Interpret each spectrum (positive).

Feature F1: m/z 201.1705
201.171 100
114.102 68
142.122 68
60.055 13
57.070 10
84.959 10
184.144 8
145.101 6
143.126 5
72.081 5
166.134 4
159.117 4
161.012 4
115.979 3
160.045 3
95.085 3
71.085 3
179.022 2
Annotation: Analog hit: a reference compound | CC(O)CNCCc1c[nH]cn1 | [M+NH4]+ | delta +14.0157 | +CH2. Ion C9H21N4O+, neutral C9H17N3O. Treat the relationship as a lead only. It comes off at 372 s.

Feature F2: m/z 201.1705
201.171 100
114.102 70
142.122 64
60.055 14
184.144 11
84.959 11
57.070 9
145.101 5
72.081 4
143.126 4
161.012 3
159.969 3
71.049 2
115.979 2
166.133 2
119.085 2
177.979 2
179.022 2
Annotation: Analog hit: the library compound | CC(O)CNCCc1c[nH]cn1 | [M+NH4]+ | delta +14.0157 | +CH2. So [M+NH4]+ of C9H17N3O. The scaffold is a hypothesis. It comes off at 375 s.

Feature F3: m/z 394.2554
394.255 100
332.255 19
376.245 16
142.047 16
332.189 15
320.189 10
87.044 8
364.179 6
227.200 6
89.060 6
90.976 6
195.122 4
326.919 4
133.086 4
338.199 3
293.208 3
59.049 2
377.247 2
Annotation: Likely formula C20H37NO5 ([M+Na]+, ion C20H37NNaO5+). It comes off at 375 s.

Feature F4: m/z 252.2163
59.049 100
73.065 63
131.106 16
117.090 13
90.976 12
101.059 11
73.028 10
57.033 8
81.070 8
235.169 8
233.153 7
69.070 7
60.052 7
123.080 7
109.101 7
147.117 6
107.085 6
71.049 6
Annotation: Likely formula C12H26O4 ([M+NH4]+, ion C12H30NO4+). Likely class: Organooxygen compounds. It comes off at 378 s.

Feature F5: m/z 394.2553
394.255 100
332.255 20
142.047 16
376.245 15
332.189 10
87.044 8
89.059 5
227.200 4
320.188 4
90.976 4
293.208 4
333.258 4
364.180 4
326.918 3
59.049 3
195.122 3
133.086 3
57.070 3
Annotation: Likely formula C20H37NO5 ([M+Na]+, ion C20H37NNaO5+). It comes off at 379 s.

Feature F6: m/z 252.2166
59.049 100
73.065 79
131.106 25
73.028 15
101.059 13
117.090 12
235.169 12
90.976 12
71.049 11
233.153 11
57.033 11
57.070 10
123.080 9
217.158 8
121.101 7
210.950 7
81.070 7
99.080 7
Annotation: Likely formula C12H26O4 ([M+NH4]+, ion C12H30NO4+). Likely class: Organooxygen compounds. It comes off at 379 s.

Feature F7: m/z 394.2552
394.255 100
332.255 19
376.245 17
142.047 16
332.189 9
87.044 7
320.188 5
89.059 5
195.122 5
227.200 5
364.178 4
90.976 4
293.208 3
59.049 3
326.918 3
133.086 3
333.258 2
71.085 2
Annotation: Likely formula C20H37NO5 ([M+Na]+, ion C20H37NNaO5+). It comes off at 380 s.

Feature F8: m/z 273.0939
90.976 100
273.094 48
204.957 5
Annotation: Unassigned. It comes off at 380 s.

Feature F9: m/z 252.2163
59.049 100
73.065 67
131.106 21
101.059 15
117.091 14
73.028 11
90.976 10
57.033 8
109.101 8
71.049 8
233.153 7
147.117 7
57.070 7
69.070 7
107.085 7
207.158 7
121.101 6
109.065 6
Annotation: Likely formula C12H26O4 ([M+NH4]+, ion C12H30NO4+). Likely class: Organooxygen compounds. It comes off at 380 s.

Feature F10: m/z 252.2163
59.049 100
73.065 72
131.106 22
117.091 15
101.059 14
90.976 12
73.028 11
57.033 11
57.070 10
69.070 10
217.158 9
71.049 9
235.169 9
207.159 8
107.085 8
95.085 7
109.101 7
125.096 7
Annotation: Likely formula C12H26O4 ([M+NH4]+, ion C12H30NO4+). Likely class: Organooxygen compounds. It comes off at 385 s.

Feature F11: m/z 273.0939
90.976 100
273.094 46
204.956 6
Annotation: Unknown. It comes off at 385 s.

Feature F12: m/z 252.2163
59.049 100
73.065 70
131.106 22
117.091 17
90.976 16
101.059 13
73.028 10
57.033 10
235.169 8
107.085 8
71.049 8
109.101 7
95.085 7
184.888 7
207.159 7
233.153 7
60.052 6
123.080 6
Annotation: Likely formula C12H26O4 ([M+NH4]+, ion C12H30NO4+). Likely class: Organooxygen compounds. It comes off at 387 s.

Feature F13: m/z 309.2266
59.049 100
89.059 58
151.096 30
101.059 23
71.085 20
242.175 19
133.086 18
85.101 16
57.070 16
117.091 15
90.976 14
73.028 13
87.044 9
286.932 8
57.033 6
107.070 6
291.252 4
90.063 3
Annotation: Likely formula C15H32O6 ([M+H]+, ion C15H33O6+). Likely class: Organooxygen compounds. It comes off at 407 s.

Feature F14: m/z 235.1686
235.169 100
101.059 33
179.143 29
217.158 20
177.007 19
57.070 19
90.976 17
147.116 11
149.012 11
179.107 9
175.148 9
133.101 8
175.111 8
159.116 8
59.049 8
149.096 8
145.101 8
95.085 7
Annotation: Ion formula C15H23O2+; adduct and structure open. It comes off at 408 s.

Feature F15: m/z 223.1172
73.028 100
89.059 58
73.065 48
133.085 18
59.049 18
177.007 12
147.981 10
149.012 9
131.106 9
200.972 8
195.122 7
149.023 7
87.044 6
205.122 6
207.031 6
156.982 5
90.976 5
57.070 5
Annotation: Likely formula C9H18O6 ([M+H]+, ion C9H19O6+). It comes off at 410 s.
Structure candidates for C9H18O6 [M+H]+, most likely first: 2-[2-[2-(2-hydroxyethoxy)ethoxy]ethoxy]ethyl formate, O=COCCOCCOCCOCCO 50% | none of these 50%

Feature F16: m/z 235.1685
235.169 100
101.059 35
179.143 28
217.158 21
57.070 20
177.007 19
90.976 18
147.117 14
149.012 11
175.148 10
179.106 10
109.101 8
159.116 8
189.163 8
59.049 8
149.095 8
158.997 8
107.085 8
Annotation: Ion formula C15H23O2+; adduct and structure open. It comes off at 410 s.

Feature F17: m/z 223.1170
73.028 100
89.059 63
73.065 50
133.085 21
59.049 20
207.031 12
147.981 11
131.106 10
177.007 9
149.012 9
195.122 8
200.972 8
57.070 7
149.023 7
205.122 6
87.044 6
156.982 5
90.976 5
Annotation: Likely formula C9H18O6 ([M+H]+, ion C9H19O6+). It comes off at 411 s.
Structure candidates for C9H18O6 [M+H]+, most likely first: 2-[2-[2-(2-hydroxyethoxy)ethoxy]ethoxy]ethyl formate, O=COCCOCCOCCOCCO 50% | none of these 50%

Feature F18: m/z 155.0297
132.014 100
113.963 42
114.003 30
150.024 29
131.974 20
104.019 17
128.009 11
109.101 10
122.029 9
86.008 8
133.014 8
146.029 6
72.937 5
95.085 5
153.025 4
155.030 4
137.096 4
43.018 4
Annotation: Unassigned. It comes off at 411 s.

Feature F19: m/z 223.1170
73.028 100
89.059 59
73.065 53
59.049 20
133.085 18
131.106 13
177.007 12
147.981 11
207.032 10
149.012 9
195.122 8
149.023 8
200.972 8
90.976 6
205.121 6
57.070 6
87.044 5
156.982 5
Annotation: Likely formula C9H18O6 ([M+H]+, ion C9H19O6+). It comes off at 412 s.
Structure candidates for C9H18O6 [M+H]+, most likely first: 2-[2-[2-(2-hydroxyethoxy)ethoxy]ethoxy]ethyl formate, O=COCCOCCOCCOCCO 50% | none of these 50%

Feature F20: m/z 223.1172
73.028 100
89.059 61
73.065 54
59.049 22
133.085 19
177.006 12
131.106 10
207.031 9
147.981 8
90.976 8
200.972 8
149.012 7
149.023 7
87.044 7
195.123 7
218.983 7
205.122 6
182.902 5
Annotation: Likely formula C9H18O6 ([M+H]+, ion C9H19O6+). It comes off at 413 s.
Structure candidates for C9H18O6 [M+H]+, most likely first: 2-[2-[2-(2-hydroxyethoxy)ethoxy]ethoxy]ethyl formate, O=COCCOCCOCCOCCO 50% | none of these 50%

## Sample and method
Organism: Archangium primigenium
Instrument: Orbitrap Fusion
Run details: method: Orbitrap Fusion
Study: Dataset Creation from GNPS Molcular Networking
